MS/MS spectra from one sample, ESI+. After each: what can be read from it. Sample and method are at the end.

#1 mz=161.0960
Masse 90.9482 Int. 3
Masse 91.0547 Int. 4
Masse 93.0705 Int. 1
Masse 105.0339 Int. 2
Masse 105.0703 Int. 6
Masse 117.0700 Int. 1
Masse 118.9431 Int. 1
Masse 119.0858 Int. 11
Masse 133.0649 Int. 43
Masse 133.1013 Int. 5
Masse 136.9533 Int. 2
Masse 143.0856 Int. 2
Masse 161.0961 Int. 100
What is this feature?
Composition C11H13O+; not identified further. Confidence 1.00. Elutes at 10.4 min.
Peak formulas, by exact mass: 91.0547 = C7H7+ loss of C4H6O; 105.0339 = C7H5O+ loss of C4H8; 105.0703 = C8H9+ loss of C3H4O; 119.0858 = C9H11+ loss of C2H2O; 133.0649 = C9H9O+ loss of C2H4; 133.1013 = C10H13+ loss of CO; 143.0856 = C11H11+ loss of H2O; 161.0961 = C11H13O+ (precursor)

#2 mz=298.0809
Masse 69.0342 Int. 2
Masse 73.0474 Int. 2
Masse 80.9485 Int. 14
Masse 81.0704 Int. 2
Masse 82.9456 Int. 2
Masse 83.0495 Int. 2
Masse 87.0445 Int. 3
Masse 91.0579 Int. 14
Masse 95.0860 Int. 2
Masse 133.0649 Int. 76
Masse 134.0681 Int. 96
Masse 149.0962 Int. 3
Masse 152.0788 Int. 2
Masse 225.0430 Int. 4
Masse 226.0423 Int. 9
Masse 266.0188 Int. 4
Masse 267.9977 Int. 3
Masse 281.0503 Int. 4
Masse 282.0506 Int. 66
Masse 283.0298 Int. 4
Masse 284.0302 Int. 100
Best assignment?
Unknown. Elutes at 10.4 min.

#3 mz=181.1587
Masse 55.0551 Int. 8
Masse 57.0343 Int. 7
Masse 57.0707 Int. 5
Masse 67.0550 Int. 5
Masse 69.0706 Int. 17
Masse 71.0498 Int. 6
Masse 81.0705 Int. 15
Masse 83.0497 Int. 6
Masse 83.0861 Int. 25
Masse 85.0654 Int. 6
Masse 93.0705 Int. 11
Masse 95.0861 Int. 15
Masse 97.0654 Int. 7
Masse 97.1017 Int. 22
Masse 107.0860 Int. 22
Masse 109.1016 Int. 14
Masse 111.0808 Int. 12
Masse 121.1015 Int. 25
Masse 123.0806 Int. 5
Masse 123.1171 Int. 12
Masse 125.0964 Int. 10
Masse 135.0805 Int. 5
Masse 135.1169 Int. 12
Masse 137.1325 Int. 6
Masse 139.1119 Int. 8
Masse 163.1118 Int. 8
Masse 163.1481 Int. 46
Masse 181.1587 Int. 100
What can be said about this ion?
Composition C12H21O+; not identified further. Confidence 1.00. Elutes at 10.8 min.
Peak formulas, by exact mass: 55.0551 = C4H7+ loss of C8H14O; 57.0343 = C3H5O+ loss of C9H16; 57.0707 = C4H9+ loss of C8H12O; 67.0550 = C5H7+ loss of C7H14O; 69.0706 = C5H9+ loss of C7H12O; 71.0498 = C4H7O+ loss of C8H14; 81.0705 = C6H9+ loss of C6H12O; 83.0497 = C5H7O+ loss of C7H14; 83.0861 = C6H11+ loss of C6H10O; 85.0654 = C5H9O+ loss of C7H12; 93.0705 = C7H9+ loss of C5H12O; 95.0861 = C7H11+ loss of C5H10O; 97.0654 = C6H9O+ loss of C6H12; 97.1017 = C7H13+ loss of C5H8O; 107.0860 = C8H11+ loss of C4H10O; 109.1016 = C8H13+ loss of C4H8O; 111.0808 = C7H11O+ loss of C5H10; 121.1015 = C9H13+ loss of C3H8O; 123.0806 = C8H11O+ loss of C4H10; 123.1171 = C9H15+ loss of C3H6O; 125.0964 = C8H13O+ loss of C4H8; 135.1169 = C10H15+ loss of C2H6O; 137.1325 = C10H17+ loss of C2H4O; 139.1119 = C9H15O+ loss of C3H6; 163.1481 = C12H19+ loss of H2O; 181.1587 = C12H21O+ (precursor)

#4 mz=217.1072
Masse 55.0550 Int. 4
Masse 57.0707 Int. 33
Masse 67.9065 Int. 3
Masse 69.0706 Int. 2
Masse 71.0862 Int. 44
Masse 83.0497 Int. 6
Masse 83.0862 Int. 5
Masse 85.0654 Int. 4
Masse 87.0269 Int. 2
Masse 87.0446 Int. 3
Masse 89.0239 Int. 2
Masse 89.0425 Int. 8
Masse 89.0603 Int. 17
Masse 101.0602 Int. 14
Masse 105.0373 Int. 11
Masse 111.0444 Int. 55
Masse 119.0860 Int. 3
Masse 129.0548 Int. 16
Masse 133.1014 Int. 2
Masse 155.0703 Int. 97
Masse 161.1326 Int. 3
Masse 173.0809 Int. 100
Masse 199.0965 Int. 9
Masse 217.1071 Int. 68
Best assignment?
Composition C10H17O5+; not identified further. Confidence 0.99. Elutes at 10.8 min.
Peak formulas, by exact mass: 57.0707 = C4H9+ loss of C6H8O5; 71.0862 = C5H11+ loss of C5H6O5; 83.0497 = C5H7O+ loss of C5H10O4; 83.0862 = C6H11+ loss of C4H6O5; 85.0654 = C5H9O+ loss of C5H8O4; 89.0603 = C4H9O2+ loss of C6H8O3; 101.0602 = C5H9O2+ loss of C5H8O3; 111.0444 = C6H7O2+ loss of C4H10O3; 129.0548 = C6H9O3+ loss of C4H8O2; 155.0703 = C8H11O3+ loss of C2H6O2; 173.0809 = C8H13O4+ loss of C2H4O; 199.0965 = C10H15O4+ loss of H2O; 217.1071 = C10H17O5+ (precursor)

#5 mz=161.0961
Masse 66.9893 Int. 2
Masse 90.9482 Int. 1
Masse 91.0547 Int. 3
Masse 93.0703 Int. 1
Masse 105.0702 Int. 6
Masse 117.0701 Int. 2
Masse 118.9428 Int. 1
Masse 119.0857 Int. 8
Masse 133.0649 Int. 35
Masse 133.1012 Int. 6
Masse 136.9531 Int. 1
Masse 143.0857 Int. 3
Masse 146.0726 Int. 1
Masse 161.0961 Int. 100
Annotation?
Composition C11H13O+; not identified further. Confidence 1.00. Elutes at 11.0 min.
Peak formulas, by exact mass: 91.0547 = C7H7+ loss of C4H6O; 105.0702 = C8H9+ loss of C3H4O; 117.0701 = C9H9+ loss of C2H4O; 119.0857 = C9H11+ loss of C2H2O; 133.0649 = C9H9O+ loss of C2H4; 133.1012 = C10H13+ loss of CO; 143.0857 = C11H11+ loss of H2O; 161.0961 = C11H13O+ (precursor)

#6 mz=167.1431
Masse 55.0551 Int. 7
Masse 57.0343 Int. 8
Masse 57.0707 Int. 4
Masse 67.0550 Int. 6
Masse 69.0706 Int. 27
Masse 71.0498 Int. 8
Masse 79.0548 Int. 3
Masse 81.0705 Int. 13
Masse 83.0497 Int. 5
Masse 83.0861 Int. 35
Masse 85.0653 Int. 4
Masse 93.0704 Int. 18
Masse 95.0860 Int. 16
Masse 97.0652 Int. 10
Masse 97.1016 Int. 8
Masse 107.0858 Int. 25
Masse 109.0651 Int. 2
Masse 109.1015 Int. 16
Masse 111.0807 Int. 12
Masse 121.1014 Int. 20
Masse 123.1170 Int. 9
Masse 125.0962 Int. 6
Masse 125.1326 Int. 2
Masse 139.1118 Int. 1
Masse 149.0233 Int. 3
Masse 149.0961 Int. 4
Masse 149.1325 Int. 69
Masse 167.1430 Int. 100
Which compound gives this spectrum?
Composition C11H19O+; not identified further. Confidence 1.00. Elutes at 10.3 min.
Peak formulas, by exact mass: 55.0551 = C4H7+ loss of C7H12O; 57.0343 = C3H5O+ loss of C8H14; 57.0707 = C4H9+ loss of C7H10O; 67.0550 = C5H7+ loss of C6H12O; 69.0706 = C5H9+ loss of C6H10O; 71.0498 = C4H7O+ loss of C7H12; 79.0548 = C6H7+ loss of C5H12O; 81.0705 = C6H9+ loss of C5H10O; 83.0497 = C5H7O+ loss of C6H12; 83.0861 = C6H11+ loss of C5H8O; 85.0653 = C5H9O+ loss of C6H10; 93.0704 = C7H9+ loss of C4H10O; 95.0860 = C7H11+ loss of C4H8O; 97.0652 = C6H9O+ loss of C5H10; 97.1016 = C7H13+ loss of C4H6O; 107.0858 = C8H11+ loss of C3H8O; 109.1015 = C8H13+ loss of C3H6O; 111.0807 = C7H11O+ loss of C4H8; 121.1014 = C9H13+ loss of C2H6O; 123.1170 = C9H15+ loss of C2H4O; 125.0962 = C8H13O+ loss of C3H6; 149.1325 = C11H17+ loss of H2O; 167.1430 = C11H19O+ (precursor)

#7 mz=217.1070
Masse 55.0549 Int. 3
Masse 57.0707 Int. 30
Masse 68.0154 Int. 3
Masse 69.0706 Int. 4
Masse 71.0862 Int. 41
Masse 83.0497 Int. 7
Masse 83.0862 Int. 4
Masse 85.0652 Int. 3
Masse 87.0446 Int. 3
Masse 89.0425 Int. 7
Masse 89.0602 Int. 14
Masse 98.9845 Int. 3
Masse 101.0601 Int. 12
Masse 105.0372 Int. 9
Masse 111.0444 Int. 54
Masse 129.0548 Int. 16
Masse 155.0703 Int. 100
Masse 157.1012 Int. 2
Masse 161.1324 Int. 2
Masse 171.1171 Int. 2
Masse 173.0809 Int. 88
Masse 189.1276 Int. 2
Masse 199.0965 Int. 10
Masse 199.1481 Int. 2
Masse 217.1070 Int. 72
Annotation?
Composition C10H17O5+; not identified further. Confidence 0.99. Elutes at 10.2 min.
Peak formulas, by exact mass: 57.0707 = C4H9+ loss of C6H8O5; 69.0706 = C5H9+ loss of C5H8O5; 71.0862 = C5H11+ loss of C5H6O5; 83.0497 = C5H7O+ loss of C5H10O4; 83.0862 = C6H11+ loss of C4H6O5; 89.0602 = C4H9O2+ loss of C6H8O3; 101.0601 = C5H9O2+ loss of C5H8O3; 111.0444 = C6H7O2+ loss of C4H10O3; 129.0548 = C6H9O3+ loss of C4H8O2; 155.0703 = C8H11O3+ loss of C2H6O2; 173.0809 = C8H13O4+ loss of C2H4O; 199.0965 = C10H15O4+ loss of H2O; 217.1070 = C10H17O5+ (precursor)

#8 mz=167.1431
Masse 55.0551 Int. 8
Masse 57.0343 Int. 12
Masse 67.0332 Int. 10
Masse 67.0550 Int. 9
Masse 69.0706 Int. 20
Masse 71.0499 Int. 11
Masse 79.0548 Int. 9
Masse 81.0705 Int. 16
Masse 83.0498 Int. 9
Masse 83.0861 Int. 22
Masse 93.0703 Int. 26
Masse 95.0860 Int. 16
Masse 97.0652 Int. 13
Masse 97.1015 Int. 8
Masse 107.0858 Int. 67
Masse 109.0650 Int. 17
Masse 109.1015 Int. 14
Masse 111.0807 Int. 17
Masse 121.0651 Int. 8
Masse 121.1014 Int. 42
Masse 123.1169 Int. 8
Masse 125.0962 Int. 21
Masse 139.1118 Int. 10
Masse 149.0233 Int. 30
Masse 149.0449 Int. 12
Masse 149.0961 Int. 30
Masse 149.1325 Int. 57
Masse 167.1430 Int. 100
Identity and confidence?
Composition C11H19O+; not identified further. Confidence 1.00. Elutes at 10.9 min.
Peak formulas, by exact mass: 55.0551 = C4H7+ loss of C7H12O; 57.0343 = C3H5O+ loss of C8H14; 67.0550 = C5H7+ loss of C6H12O; 69.0706 = C5H9+ loss of C6H10O; 71.0499 = C4H7O+ loss of C7H12; 79.0548 = C6H7+ loss of C5H12O; 81.0705 = C6H9+ loss of C5H10O; 83.0498 = C5H7O+ loss of C6H12; 83.0861 = C6H11+ loss of C5H8O; 93.0703 = C7H9+ loss of C4H10O; 95.0860 = C7H11+ loss of C4H8O; 97.0652 = C6H9O+ loss of C5H10; 97.1015 = C7H13+ loss of C4H6O; 107.0858 = C8H11+ loss of C3H8O; 109.0650 = C7H9O+ loss of C4H10; 109.1015 = C8H13+ loss of C3H6O; 111.0807 = C7H11O+ loss of C4H8; 121.1014 = C9H13+ loss of C2H6O; 123.1169 = C9H15+ loss of C2H4O; 125.0962 = C8H13O+ loss of C3H6; 139.1118 = C9H15O+ loss of C2H4; 149.1325 = C11H17+ loss of H2O; 167.1430 = C11H19O+ (precursor)

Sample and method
Organism listed for the study: Bathymodiolus antarcticus|1684310
MS platform: Q Exactive
Preparation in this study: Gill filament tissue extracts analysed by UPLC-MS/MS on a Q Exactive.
Study design: Spatial metabolomics of deep-sea mussel gill tissue hosting intracellular symbiotic bacteria. The UPLC-MS/MS assay profiles gill filament extracts from several Bathymodiolus and related mussel species, alongside blanks.
Material: gill filament
Data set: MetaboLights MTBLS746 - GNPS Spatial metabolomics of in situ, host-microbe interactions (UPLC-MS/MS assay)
Tags: GNPS Metabolomics MetaboLights
Accession: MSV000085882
